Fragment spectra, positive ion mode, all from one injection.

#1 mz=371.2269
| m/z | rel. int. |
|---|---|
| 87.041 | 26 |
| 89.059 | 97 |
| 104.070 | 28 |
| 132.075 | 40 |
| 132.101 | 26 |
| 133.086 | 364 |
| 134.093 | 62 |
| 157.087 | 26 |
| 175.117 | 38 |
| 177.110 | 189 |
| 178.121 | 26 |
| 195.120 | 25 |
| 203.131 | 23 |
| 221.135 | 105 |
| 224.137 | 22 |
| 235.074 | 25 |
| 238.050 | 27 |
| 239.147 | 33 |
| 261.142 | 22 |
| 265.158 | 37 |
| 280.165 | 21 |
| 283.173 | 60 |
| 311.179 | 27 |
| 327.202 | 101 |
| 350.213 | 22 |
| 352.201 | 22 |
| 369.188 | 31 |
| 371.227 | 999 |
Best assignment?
The ion is C16H35O9+. (p = 0.97). Retention time: 148 s.
Peak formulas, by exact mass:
- m/z 371.227 C16H35O9+ precursor
- m/z 327.202 C14H31O8+
- m/z 283.173 C12H27O7+
- m/z 239.147 C10H23O6+
- m/z 157.087 C8H13O3+
- m/z 133.086 C6H13O3+
- m/z 89.059 C4H9O2+

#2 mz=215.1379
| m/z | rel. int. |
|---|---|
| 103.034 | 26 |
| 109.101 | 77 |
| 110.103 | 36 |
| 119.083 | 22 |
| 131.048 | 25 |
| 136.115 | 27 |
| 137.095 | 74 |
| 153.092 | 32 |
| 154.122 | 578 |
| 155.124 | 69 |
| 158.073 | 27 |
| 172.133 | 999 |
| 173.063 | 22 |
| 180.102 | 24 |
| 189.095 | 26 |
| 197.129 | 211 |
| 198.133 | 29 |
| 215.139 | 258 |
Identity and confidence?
The ion is C10H19N2O3+. (p = 1.00). Retention time: 154 s.
Peak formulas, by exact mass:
- m/z 215.139 C10H19N2O3+ precursor
- m/z 197.129 C10H17N2O2+
- m/z 172.133 C9H18NO2+
- m/z 154.122 C9H16NO+
- m/z 137.095 C9H13O+
- m/z 109.101 C8H13+

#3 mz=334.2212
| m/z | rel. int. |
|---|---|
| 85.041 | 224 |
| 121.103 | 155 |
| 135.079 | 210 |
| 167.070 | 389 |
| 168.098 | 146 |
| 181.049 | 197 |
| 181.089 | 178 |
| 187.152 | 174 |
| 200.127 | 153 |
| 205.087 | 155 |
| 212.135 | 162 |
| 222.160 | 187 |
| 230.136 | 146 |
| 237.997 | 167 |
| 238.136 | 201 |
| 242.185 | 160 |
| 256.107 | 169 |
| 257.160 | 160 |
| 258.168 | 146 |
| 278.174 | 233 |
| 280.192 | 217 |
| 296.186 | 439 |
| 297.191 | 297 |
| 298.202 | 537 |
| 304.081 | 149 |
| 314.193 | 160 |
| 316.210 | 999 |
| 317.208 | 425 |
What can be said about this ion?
C16H32NO6+ fits the precursor and fragments; [M+H]+ of C16H31NO6. Structure not assigned. Retention time: 168 s.
Peak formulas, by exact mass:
- m/z 316.210 C16H30NO5+
- m/z 298.202 C16H28NO4+
- m/z 280.192 C16H26NO3+
- m/z 258.168 C13H24NO4+
- m/z 200.127 C10H18NO3+
- m/z 181.049 C9H9O4+
- m/z 167.070 C9H11O3+

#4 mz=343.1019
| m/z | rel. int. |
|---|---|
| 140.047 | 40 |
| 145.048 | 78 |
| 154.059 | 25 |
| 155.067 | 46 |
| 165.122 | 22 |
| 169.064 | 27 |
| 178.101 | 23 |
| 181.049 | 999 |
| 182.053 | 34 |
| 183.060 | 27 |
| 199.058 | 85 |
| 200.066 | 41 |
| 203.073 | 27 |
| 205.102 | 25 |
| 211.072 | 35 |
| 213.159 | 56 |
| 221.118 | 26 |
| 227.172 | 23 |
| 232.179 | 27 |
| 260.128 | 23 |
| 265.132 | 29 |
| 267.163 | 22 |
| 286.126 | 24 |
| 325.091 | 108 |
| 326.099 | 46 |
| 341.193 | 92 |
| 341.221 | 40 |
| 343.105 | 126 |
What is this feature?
The ion is C15H19O9+. (p = 1.00). Retention time: 171 s.
Peak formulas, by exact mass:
- m/z 343.105 C15H19O9+ precursor
- m/z 325.091 C15H17O8+
- m/z 199.058 C9H11O5+
- m/z 181.049 C9H9O4+
- m/z 145.048 C6H9O4+

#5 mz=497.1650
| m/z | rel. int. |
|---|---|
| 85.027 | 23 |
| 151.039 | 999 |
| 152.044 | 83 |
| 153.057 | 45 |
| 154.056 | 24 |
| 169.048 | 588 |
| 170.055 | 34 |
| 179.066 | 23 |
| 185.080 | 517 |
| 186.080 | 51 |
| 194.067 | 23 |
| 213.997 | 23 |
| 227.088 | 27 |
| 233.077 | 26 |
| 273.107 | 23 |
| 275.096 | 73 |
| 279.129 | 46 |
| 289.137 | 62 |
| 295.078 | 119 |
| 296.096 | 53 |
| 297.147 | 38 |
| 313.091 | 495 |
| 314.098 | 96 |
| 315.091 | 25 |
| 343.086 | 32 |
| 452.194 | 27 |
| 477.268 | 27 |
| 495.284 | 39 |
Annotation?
Likely formula C23H28O12 ([M+H]+, ion C23H29O12+). Class: Tannins. (p = 0.98). Retention time: 199 s.
Possible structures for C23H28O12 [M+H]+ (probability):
- COc1cc(C(=O)OCC2OC(Oc3cc(OC)c(OC)c(OC)c3)C(O)C(O)C2O)ccc1O 44%
- something else 56%
Peak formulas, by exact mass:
- m/z 313.091 C14H17O8+
- m/z 275.096 C8H19O10+
- m/z 185.080 C9H13O4+
- m/z 169.048 C8H9O4+
- m/z 151.039 C8H7O3+

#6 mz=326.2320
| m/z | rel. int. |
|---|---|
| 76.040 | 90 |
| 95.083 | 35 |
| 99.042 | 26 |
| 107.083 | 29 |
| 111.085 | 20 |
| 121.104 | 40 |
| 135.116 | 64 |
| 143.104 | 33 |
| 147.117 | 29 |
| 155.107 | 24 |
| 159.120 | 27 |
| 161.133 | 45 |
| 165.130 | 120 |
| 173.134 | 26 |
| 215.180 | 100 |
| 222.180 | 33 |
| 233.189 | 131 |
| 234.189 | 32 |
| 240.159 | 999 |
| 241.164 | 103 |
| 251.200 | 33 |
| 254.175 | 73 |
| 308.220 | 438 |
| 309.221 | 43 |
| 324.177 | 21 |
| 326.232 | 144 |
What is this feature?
Likely formula C18H31NO4 ([M+H]+, ion C18H32NO4+). Class: Carboxylic acids and derivatives. (p = 0.85). Retention time: 224 s.
Peak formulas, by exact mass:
- m/z 326.232 C18H32NO4+ precursor
- m/z 308.220 C18H30NO3+
- m/z 254.175 C14H24NO3+
- m/z 240.159 C13H22NO3+
- m/z 233.189 C16H25O+
- m/z 215.180 C16H23+
- m/z 161.133 C12H17+
- m/z 135.116 C10H15+
- m/z 76.040 C2H6NO2+

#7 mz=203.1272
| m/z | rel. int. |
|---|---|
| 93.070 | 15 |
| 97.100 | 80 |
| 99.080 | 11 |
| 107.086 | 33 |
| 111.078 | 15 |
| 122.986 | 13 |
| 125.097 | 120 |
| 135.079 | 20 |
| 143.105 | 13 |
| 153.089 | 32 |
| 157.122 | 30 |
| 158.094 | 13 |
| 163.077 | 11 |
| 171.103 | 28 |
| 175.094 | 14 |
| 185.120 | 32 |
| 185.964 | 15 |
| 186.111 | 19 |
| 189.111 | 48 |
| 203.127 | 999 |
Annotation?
Likely formula C10H18O4 ([M+H]+, ion C10H19O4+). (p = 0.94). Retention time: 234 s.
Possible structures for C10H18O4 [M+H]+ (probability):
- COC(=O)CCCCCCCC(=O)O 45%
- Sebacic acid, O=C(O)CCCCCCCCC(=O)O 21%
- something else 34%
Peak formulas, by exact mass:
- m/z 203.127 C10H19O4+ precursor
- m/z 189.111 C9H17O4+
- m/z 157.122 C9H17O2+
- m/z 143.105 C8H15O2+
- m/z 135.079 C9H11O+
- m/z 125.097 C8H13O+
- m/z 107.086 C8H11+
- m/z 99.080 C6H11O+
- m/z 97.100 C7H13+
- m/z 93.070 C7H9+

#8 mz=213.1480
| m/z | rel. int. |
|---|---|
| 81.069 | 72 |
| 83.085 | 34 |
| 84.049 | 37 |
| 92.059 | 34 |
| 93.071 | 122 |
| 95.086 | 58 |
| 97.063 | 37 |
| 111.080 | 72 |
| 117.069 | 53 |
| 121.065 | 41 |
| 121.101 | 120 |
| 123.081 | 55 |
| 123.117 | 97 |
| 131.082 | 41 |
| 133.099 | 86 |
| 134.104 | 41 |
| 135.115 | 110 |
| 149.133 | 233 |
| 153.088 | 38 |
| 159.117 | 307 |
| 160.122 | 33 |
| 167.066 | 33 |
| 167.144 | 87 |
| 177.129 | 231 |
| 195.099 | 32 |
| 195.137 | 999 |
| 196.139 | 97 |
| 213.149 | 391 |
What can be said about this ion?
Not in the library, but it fragments like Loliolide (CC1(C)CC(O)CC2(C)OC(=O)C=C12) offset by +16.0313 = +CH4. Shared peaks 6, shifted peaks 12. That gives C12H20O3 ([M+H]+). The scaffold is a hypothesis. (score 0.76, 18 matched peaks). Retention time: 250 s.
Peak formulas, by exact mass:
- m/z 213.149 C12H21O3+ precursor
- m/z 195.137 C12H19O2+
- m/z 177.129 C12H17O+
- m/z 167.144 C11H19O+
- m/z 159.117 C12H15+
- m/z 149.133 C11H17+
- m/z 123.117 C9H15+
- m/z 123.081 C8H11O+
- m/z 121.101 C9H13+
- m/z 111.080 C7H11O+
- m/z 95.086 C7H11+
- m/z 93.071 C7H9+
- m/z 81.069 C6H9+

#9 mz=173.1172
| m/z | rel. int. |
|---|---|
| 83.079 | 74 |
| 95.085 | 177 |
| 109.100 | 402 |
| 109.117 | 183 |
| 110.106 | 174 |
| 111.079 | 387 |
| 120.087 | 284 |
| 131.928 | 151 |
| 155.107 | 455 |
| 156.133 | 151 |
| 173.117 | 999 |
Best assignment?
Likely formula C9H16O3 ([M+H]+, ion C9H17O3+). (p = 0.90). Retention time: 251 s.
Peak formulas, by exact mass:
- m/z 173.117 C9H17O3+ precursor
- m/z 155.107 C9H15O2+
- m/z 111.079 C7H11O+
- m/z 109.100 C8H13+
- m/z 95.085 C7H11+

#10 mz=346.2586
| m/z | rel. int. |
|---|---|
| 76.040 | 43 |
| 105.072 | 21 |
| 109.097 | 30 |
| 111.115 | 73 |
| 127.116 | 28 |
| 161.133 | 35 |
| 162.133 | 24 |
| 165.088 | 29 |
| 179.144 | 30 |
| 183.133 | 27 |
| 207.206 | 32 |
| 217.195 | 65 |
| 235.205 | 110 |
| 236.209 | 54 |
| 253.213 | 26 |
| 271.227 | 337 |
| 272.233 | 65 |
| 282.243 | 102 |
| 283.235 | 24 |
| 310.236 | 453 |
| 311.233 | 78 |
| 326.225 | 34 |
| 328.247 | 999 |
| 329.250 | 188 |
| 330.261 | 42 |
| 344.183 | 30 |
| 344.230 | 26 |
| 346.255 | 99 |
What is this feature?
Likely formula C18H35NO5 ([M+H]+, ion C18H36NO5+). Class: Carboxylic acids and derivatives. (p = 0.96). Retention time: 264 s.
Possible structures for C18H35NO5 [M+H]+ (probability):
- CCCCCCC(O)C(O)CCCCCCCC(=O)NCC(=O)O (in silico) 5%
- O=C(O)CNC(=O)CCCCCCCC(O)CCCCCCCO (in silico) 4%
- O=C(O)CNC(=O)CCCCCCCCC(O)CCCCCCO (in silico) 4%
- something else 87%
Peak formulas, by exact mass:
- m/z 346.255 C18H36NO5+ precursor
- m/z 328.247 C18H34NO4+
- m/z 310.236 C18H32NO3+
- m/z 282.243 C17H32NO2+
- m/z 271.227 C16H31O3+
- m/z 235.205 C16H27O+
- m/z 217.195 C16H25+
- m/z 111.115 C8H15+
- m/z 76.040 C2H6NO2+

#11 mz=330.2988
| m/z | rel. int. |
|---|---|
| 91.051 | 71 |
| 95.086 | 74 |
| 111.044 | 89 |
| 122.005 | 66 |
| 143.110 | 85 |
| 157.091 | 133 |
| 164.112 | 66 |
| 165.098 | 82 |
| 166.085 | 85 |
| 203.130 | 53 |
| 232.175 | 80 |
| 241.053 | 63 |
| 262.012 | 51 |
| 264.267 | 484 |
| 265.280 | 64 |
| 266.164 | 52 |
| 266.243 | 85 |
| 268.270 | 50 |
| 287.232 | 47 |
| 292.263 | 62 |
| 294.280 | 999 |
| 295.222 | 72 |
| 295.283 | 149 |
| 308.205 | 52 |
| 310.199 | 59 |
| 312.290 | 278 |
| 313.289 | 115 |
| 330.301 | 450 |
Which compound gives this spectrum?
The ion is C19H40NO3+. (p = 0.93). Retention time: 312 s.
Peak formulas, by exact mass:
- m/z 330.301 C19H40NO3+ precursor
- m/z 312.290 C19H38NO2+
- m/z 294.280 C19H36NO+
- m/z 264.267 C18H34N+
- m/z 111.044 C6H7O2+
- m/z 95.086 C7H11+

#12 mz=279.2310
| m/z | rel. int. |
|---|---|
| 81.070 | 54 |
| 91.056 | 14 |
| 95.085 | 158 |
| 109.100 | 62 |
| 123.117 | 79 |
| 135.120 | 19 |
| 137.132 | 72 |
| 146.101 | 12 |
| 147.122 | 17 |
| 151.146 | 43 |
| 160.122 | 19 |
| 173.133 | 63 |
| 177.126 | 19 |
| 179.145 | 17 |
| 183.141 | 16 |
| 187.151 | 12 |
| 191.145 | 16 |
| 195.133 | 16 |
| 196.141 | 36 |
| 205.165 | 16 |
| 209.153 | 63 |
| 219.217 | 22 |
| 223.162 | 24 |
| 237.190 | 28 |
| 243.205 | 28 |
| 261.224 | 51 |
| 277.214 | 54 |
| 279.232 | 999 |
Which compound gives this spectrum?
The ion is C18H31O2+. (p = 1.00). Retention time: 356 s.
Peak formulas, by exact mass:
- m/z 279.232 C18H31O2+ precursor
- m/z 209.153 C13H21O2+
- m/z 177.126 C12H17O+
- m/z 137.132 C10H17+
- m/z 123.117 C9H15+
- m/z 109.100 C8H13+
- m/z 95.085 C7H11+
- m/z 81.070 C6H9+

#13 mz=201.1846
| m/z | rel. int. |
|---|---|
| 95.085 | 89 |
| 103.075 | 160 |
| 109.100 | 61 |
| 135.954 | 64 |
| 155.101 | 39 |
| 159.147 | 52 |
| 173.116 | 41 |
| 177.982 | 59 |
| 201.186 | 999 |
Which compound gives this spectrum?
Likely formula C12H24O2 ([M+H]+, ion C12H25O2+). (p = 0.95). Retention time: 375 s.
Possible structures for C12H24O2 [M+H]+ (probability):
- Decyl acetate, CCCCCCCCCCOC(C)=O 43%
- 5-methylhexyl pentanoate, CCCCC(=O)OCCCCC(C)C 8%
- something else 49%
Peak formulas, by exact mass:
- m/z 201.186 C12H25O2+ precursor
- m/z 109.100 C8H13+
- m/z 103.075 C5H11O2+
- m/z 95.085 C7H11+

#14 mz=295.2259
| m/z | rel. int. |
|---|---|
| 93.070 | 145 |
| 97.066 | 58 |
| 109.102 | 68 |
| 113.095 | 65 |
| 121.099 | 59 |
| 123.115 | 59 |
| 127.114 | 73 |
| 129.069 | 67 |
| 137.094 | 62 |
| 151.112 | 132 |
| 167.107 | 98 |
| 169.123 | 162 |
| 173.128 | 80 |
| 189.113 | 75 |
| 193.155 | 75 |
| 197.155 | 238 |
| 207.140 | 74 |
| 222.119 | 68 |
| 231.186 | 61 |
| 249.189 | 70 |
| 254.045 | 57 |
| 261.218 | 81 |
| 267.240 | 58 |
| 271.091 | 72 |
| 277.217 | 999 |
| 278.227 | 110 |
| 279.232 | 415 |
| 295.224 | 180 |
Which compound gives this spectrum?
The ion is C18H31O3+. Class: Fatty Acyls. (p = 0.99). Retention time: 383 s.
Peak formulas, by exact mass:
- m/z 295.224 C18H31O3+ precursor
- m/z 277.217 C18H29O2+
- m/z 197.155 C12H21O2+
- m/z 169.123 C10H17O2+
- m/z 167.107 C10H15O2+
- m/z 151.112 C10H15O+
- m/z 129.069 C10H9+
- m/z 123.115 C9H15+
- m/z 113.095 C7H13O+
- m/z 109.102 C8H13+
- m/z 93.070 C7H9+

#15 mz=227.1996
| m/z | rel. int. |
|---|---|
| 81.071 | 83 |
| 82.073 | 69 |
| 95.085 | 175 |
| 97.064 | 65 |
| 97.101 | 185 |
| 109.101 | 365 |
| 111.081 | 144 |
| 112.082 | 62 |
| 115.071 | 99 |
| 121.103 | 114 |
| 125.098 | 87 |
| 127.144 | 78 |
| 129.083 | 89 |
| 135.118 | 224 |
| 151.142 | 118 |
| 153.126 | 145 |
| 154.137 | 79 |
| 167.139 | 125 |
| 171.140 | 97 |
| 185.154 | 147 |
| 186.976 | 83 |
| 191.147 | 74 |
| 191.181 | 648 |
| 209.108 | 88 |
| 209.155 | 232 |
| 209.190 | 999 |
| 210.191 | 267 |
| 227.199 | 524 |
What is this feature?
Likely formula C14H26O2 ([M+H]+, ion C14H27O2+). (p = 0.91). Retention time: 393 s.
Peak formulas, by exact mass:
- m/z 227.199 C14H27O2+ precursor
- m/z 209.190 C14H25O+
- m/z 191.181 C14H23+
- m/z 185.154 C11H21O2+
- m/z 153.126 C10H17O+
- m/z 111.081 C7H11O+
- m/z 109.101 C8H13+
- m/z 97.101 C7H13+
- m/z 97.064 C6H9O+
- m/z 95.085 C7H11+

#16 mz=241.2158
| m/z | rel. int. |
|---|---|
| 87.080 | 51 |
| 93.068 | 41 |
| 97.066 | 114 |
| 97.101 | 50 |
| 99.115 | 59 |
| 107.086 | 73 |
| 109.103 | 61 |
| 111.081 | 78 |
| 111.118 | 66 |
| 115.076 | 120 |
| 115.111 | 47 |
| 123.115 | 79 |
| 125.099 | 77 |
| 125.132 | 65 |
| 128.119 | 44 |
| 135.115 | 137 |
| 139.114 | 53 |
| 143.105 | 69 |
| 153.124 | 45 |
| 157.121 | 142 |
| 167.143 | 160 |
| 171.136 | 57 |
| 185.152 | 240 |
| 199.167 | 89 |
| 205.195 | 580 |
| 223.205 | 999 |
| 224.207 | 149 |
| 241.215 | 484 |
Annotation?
Likely formula C15H28O2 ([M+H]+, ion C15H29O2+). (p = 0.92). Retention time: 411 s.
Peak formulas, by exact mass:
- m/z 241.215 C15H29O2+ precursor
- m/z 223.205 C15H27O+
- m/z 205.195 C15H25+
- m/z 185.152 C11H21O2+
- m/z 167.143 C11H19O+
- m/z 157.121 C9H17O2+
- m/z 125.132 C9H17+
- m/z 115.111 C7H15O+
- m/z 115.076 C6H11O2+
- m/z 111.118 C8H15+
- m/z 111.081 C7H11O+
- m/z 107.086 C8H11+
- m/z 99.115 C7H15+
- m/z 97.101 C7H13+
- m/z 97.066 C6H9O+
- m/z 87.080 C5H11O+

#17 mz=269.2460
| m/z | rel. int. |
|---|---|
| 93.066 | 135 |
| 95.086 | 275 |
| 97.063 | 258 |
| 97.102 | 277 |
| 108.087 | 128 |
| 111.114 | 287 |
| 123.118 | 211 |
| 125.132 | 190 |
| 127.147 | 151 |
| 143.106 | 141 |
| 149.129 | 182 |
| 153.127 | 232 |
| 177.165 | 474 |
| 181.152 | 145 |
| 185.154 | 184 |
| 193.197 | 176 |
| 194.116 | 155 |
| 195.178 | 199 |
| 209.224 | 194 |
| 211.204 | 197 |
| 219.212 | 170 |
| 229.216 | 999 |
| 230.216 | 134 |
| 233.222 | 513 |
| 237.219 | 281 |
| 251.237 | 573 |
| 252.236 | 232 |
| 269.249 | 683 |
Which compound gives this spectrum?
The ion is C17H33O2+. (p = 0.90). Retention time: 419 s.
Peak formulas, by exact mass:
- m/z 269.249 C17H33O2+ precursor
- m/z 251.237 C17H31O+
- m/z 237.219 C16H29O+
- m/z 229.216 C14H29O2+
- m/z 219.212 C16H27+
- m/z 211.204 C14H27O+
- m/z 185.154 C11H21O2+
- m/z 153.127 C10H17O+
- m/z 143.106 C8H15O2+
- m/z 127.147 C9H19+
- m/z 125.132 C9H17+
- m/z 97.102 C7H13+
- m/z 95.086 C7H11+

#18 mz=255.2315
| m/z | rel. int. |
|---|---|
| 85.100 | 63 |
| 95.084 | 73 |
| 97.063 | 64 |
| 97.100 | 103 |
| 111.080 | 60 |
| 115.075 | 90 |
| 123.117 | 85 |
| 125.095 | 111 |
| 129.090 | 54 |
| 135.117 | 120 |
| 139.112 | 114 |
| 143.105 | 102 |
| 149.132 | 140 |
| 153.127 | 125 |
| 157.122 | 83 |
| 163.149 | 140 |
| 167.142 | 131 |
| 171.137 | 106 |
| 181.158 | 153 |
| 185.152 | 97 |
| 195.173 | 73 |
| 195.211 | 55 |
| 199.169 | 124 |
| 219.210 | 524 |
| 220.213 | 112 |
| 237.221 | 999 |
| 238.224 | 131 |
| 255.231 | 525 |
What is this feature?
Likely formula C16H30O2 ([M+H]+, ion C16H31O2+). (p = 0.99). Retention time: 432 s.
Peak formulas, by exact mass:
- m/z 255.231 C16H31O2+ precursor
- m/z 237.221 C16H29O+
- m/z 219.210 C16H27+
- m/z 199.169 C12H23O2+
- m/z 195.211 C14H27+
- m/z 195.173 C13H23O+
- m/z 185.152 C11H21O2+
- m/z 181.158 C12H21O+
- m/z 171.137 C10H19O2+
- m/z 167.142 C11H19O+
- m/z 157.122 C9H17O2+
- m/z 153.127 C10H17O+
- m/z 143.105 C8H15O2+
- m/z 139.112 C9H15O+
- m/z 135.117 C10H15+
- m/z 129.090 C7H13O2+
- m/z 125.095 C8H13O+
- m/z 123.117 C9H15+
- m/z 115.075 C6H11O2+
- m/z 111.080 C7H11O+
- m/z 97.100 C7H13+
- m/z 85.100 C6H13+

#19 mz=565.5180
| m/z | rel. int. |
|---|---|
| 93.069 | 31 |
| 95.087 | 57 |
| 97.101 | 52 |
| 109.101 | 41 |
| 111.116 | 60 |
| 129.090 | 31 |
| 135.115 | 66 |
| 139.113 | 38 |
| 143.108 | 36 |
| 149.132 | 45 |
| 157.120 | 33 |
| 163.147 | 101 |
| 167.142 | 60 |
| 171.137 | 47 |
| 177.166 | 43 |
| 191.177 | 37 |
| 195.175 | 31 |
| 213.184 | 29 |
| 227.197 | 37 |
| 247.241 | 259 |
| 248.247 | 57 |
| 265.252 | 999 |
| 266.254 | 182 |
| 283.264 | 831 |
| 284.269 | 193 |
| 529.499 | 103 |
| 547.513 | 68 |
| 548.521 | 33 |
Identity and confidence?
The ion is C36H69O4+. (p = 1.00). Retention time: 469 s.
Peak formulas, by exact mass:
- m/z 529.499 C36H65O2+
- m/z 283.264 C18H35O2+
- m/z 265.252 C18H33O+
- m/z 247.241 C18H31+
- m/z 171.137 C10H19O2+
- m/z 167.142 C11H19O+
- m/z 163.147 C12H19+
- m/z 149.132 C11H17+
- m/z 111.116 C8H15+
- m/z 109.101 C8H13+
- m/z 97.101 C7H13+

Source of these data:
Organism: Homo sapiens
Mass spectrometer: maXis
Preparation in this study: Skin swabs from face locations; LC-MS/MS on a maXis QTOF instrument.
Treatment: no cleanser (washout, water only)
Time: end of washout, week 4
Material: facial skin swab
Study: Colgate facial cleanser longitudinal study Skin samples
